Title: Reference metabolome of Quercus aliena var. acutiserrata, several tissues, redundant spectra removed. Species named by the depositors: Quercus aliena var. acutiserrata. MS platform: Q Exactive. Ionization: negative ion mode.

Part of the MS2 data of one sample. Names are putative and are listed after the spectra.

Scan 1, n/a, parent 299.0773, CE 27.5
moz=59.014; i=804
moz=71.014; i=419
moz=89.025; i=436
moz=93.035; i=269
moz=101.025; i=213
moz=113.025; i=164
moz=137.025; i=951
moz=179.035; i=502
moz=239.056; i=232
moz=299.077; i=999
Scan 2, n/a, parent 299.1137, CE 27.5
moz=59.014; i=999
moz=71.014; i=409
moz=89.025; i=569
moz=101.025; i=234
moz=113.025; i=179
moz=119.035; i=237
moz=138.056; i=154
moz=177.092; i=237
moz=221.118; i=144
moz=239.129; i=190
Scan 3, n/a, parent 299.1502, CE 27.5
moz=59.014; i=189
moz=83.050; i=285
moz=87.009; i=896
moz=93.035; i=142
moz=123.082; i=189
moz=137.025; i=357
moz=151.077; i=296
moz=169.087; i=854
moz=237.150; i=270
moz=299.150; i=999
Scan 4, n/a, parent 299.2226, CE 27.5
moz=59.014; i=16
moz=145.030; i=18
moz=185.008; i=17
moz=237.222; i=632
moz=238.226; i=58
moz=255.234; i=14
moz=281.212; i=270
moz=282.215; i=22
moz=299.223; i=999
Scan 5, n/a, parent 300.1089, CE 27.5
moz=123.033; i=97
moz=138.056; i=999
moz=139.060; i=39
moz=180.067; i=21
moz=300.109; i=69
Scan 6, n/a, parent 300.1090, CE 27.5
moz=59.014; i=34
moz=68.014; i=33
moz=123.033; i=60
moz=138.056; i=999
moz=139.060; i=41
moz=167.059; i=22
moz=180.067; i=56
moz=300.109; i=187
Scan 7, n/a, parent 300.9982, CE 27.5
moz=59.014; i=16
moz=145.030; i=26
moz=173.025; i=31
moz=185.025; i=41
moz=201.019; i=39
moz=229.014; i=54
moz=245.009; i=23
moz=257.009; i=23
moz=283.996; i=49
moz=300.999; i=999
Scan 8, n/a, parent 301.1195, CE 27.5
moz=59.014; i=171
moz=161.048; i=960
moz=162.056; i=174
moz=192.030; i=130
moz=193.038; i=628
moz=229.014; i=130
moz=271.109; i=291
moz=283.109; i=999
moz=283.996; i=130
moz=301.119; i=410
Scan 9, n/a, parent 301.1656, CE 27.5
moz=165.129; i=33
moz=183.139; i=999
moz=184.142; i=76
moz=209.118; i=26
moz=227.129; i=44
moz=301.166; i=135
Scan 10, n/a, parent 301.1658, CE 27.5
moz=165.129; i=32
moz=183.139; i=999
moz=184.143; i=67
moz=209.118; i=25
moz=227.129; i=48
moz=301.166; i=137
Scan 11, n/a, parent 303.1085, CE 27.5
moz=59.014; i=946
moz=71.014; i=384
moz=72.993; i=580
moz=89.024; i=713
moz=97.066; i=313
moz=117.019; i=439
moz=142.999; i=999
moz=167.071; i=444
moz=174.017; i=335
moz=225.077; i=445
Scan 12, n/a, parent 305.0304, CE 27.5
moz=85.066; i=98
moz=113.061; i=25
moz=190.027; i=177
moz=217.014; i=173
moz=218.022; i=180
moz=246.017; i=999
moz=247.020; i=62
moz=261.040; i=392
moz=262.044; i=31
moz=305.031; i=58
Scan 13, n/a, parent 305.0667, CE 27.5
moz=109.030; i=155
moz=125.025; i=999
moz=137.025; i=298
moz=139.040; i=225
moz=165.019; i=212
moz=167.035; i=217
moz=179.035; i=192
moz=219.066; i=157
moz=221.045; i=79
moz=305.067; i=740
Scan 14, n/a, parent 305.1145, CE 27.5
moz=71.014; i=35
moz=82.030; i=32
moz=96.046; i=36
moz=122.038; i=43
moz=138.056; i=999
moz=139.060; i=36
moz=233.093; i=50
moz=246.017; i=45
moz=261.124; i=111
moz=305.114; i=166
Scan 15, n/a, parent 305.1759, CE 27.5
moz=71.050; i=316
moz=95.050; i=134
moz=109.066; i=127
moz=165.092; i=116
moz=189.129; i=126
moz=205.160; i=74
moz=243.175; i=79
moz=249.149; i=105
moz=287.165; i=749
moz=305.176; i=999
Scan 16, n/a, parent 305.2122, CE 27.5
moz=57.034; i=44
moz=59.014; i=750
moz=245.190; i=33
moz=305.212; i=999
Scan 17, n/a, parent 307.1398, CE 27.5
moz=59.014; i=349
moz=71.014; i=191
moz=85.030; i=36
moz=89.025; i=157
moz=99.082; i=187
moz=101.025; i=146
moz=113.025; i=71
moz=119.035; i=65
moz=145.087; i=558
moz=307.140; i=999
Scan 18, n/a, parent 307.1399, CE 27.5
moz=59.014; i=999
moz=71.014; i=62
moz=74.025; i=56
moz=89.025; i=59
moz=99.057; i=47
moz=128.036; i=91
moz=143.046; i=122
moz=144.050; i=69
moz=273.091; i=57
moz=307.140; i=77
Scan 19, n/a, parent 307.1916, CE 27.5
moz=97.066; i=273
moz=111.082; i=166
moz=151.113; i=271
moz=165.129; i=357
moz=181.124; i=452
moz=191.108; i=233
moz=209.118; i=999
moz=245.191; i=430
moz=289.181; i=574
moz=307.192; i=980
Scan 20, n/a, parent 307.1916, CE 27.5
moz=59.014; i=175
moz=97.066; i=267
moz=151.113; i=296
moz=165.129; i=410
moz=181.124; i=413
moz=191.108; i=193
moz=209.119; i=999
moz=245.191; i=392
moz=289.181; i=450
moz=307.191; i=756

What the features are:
1 (299.0773): The ion is C13H15O8-.
Peak formulas, by exact mass: 299.077 = precursor; 239.056 = C11H11O6- (C2H4O2 lost); 179.035 = C9H7O4-; 137.025 = C7H5O3-; 113.025 = C5H5O3-; 101.025 = C4H5O3-; 93.035 = C6H5O-; 89.025 = C3H5O3-; 71.014 = C3H3O2-; 59.014 = C2H3O2-
2 (299.1137): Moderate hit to Salidroside, OCC1OC(OCCc2ccc(O)cc2)C(O)C(O)C1O; C14H20O7 as [M-H]-. The formula is firmer than the structure. Class: Organic oxygen compounds > Organooxygen compounds.
Peak formulas, by exact mass: 119.035 = C4H7O4-; 113.025 = C5H5O3-; 101.025 = C4H5O3-; 89.025 = C3H5O3-; 71.014 = C3H3O2-; 59.014 = C2H3O2-
3 (299.1502): Ion formula probably C15H23O6-.
Peak formulas, by exact mass: 299.150 = precursor; 237.150 = C14H21O3- (CH2O3 lost); 169.087 = C9H13O3-; 151.077 = C9H11O2-; 137.025 = C7H5O3-; 123.082 = C8H11O-; 93.035 = C6H5O-; 87.009 = C3H3O3-; 83.050 = C5H7O-; 59.014 = C2H3O2-
4 (299.2226): Likely formula C17H32O4 ([M-H]-, ion C17H31O4-). Class: Fatty Acyls.
Ranked candidates for C17H32O4 [M-H]-: Heptadecanedioic acid, O=C(O)CCCCCCCCCCCCCCCC(=O)O, p=0.48; none of these, p=0.52
Peak formulas, by exact mass: 299.223 = precursor; 281.212 = C17H29O3- (H2O lost); 237.222 = C16H29O- (CH2O3 lost)
5 (300.1089): Likely formula C13H19NO7 ([M-H]-, ion C13H18NO7-).
Ranked candidates for C13H19NO7 [M-H]-: CCC1=C(C)C(=O)N(C2OC(CO)C(O)C(O)C2O)C1=O, p=0.33; none of these, p=0.67
Peak formulas, by exact mass: 300.109 = precursor; 138.056 = C7H8NO2-
6 (300.1090): Likely formula C13H19NO7 ([M-H]-, ion C13H18NO7-).
Ranked candidates for C13H19NO7 [M-H]-: CCC1=C(C)C(=O)N(C2OC(CO)C(O)C(O)C2O)C1=O, p=0.33; none of these, p=0.67
Peak formulas, by exact mass: 300.109 = precursor; 180.067 = C9H10NO3-; 138.056 = C7H8NO2-
7 (300.9982): Neutral formula C14H6O8 ([M-H]-); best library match Ellagic acid, SMILES O=c1oc2c(O)c(O)cc3c(=O)oc4c(O)c(O)cc1c4c23. Compound class: Phenylpropanoids and polyketides / Tannins.
8 (301.1195): Ion C16H17N2O4-; neutral C16H18N2O4, RDBE 9; structure open.
Peak formulas, by exact mass: 301.119 = precursor; 283.109 = C16H15N2O3- (H2O lost); 271.109 = C15H15N2O3- (CH2O lost); 193.038 = C9H7NO4-•; 192.030 = C9H6NO4-; 162.056 = C9H8NO2-; 161.048 = C9H7NO2-•; 59.014 = C2H3O2-
9 (301.1656): Likely formula C15H26O6 ([M-H]-, ion C15H25O6-).
Peak formulas, by exact mass: 301.166 = precursor; 227.129 = C12H19O4- (C3H6O2 lost); 183.139 = C11H19O2-
10 (301.1658): Likely formula C15H26O6 ([M-H]-, ion C15H25O6-).
Peak formulas, by exact mass: 301.166 = precursor; 227.129 = C12H19O4- (C3H6O2 lost); 183.139 = C11H19O2-
11 (303.1085): The ion is C13H19O8-.
Peak formulas, by exact mass: 225.077 = C11H13O5- (C2H6O3 lost); 174.017 = C6H6O6-•; 167.071 = C9H11O3-; 142.999 = C5H3O5-; 117.019 = C4H5O4-; 97.066 = C6H9O-; 89.024 = C3H5O3-; 72.993 = C2HO3-; 71.014 = C3H3O2-; 59.014 = C2H3O2-
12 (305.0304): Likely formula C14H10O8 ([M-H]-, ion C14H9O8-).
Peak formulas, by exact mass: 305.031 = precursor; 261.040 = C13H9O6- (CO2 lost); 218.022 = C11H6O5-•; 190.027 = C10H6O4-•
13 (305.0667): [M-H]- of Epigallocatechin (C15H14O7); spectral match. c1c(C2Oc3cc(O)cc(O)c3CC2O)cc(O)c(O)c1O. Class: Phenylpropanoids and polyketides / Flavonoids.
Peak formulas, by exact mass: 305.067 = precursor; 221.045 = C11H9O5- (C4H4O2 lost); 219.066 = C12H11O4- (C3H2O3 lost); 179.035 = C9H7O4- (piece *C1Oc2cc(O)cc(O)c2CC1O); 167.035 = C8H7O4-; 165.019 = C8H5O4-; 139.040 = C7H7O3-; 137.025 = C7H5O3-; 125.025 = C6H5O3- (piece *c1cc(O)c(O)c(O)c1); 109.030 = C6H5O2-
14 (305.1145): Likely formula C15H18N2O5 ([M-H]-, ion C15H17N2O5-).
Peak formulas, by exact mass: 305.114 = precursor; 261.124 = C14H17N2O3- (CO2 lost); 233.093 = C12H13N2O3- (C3H4O2 lost); 138.056 = C7H8NO2-
15 (305.1759): Likely formula C18H26O4 ([M-H]-, ion C18H25O4-).
Ranked candidates for C18H26O4 [M-H]-: CCC(O)C=CC1C(=O)C=CC1CC=CCCCCC(=O)O, p=0.09; CCC(=O)C=CC1=C(CCCCCCCC(=O)O)C(=O)CC1 (in silico), p=0.05; none of these, p=0.86
Peak formulas, by exact mass: 305.176 = precursor; 287.165 = C18H23O3- (H2O lost); 249.149 = C15H21O3- (C3H4O lost); 243.175 = C17H23O- (CH2O3 lost); 205.160 = C14H21O-; 189.129 = C13H17O-; 165.092 = C10H13O2-; 109.066 = C7H9O-; 95.050 = C6H7O-; 71.050 = C4H7O-
16 (305.2122): Likely formula C19H30O3 ([M-H]-, ion C19H29O3-).
Ranked candidates for C19H30O3 [M-H]-: dihydromonacolin L, CC1CCC2C(C=CC(C)C2CCC2CC(O)CC(=O)O2)C1, p=0.16; none of these, p=0.84
Peak formulas, by exact mass: 305.212 = precursor; 245.190 = C17H25O- (C2H4O2 lost); 59.014 = C2H3O2-; 57.034 = C3H5O-
17 (307.1398): Likely formula C13H24O8 ([M-H]-, ion C13H23O8-). Class: Fatty Acyls.
Peak formulas, by exact mass: 307.140 = precursor; 145.087 = C7H13O3-; 119.035 = C4H7O4-; 113.025 = C5H5O3-; 101.025 = C4H5O3-; 99.082 = C6H11O-; 89.025 = C3H5O3-; 85.030 = C4H5O2-; 71.014 = C3H3O2-; 59.014 = C2H3O2-
18 (307.1399): Likely formula C13H24O8 ([M-H]-, ion C13H23O8-). Class: Fatty Acyls.
Peak formulas, by exact mass: 307.140 = precursor; 89.025 = C3H5O3-; 71.014 = C3H3O2-; 59.014 = C2H3O2-
19 (307.1916): Likely formula C18H28O4 ([M-H]-, ion C18H27O4-).
Peak formulas, by exact mass: 307.192 = precursor; 289.181 = C18H25O3- (H2O lost); 245.191 = C17H25O- (CH2O3 lost); 209.118 = C12H17O3- (C6H10O lost); 191.108 = C12H15O2-; 181.124 = C11H17O2-; 165.129 = C11H17O-; 151.113 = C10H15O-; 111.082 = C7H11O-; 97.066 = C6H9O-
20 (307.1916): Likely formula C18H28O4 ([M-H]-, ion C18H27O4-).
Peak formulas, by exact mass: 307.191 = precursor; 289.181 = C18H25O3- (H2O lost); 245.191 = C17H25O- (CH2O3 lost); 209.119 = C12H17O3- (C6H10O lost); 191.108 = C12H15O2-; 181.124 = C11H17O2-; 165.129 = C11H17O-; 151.113 = C10H15O-; 97.066 = C6H9O-; 59.014 = C2H3O2-
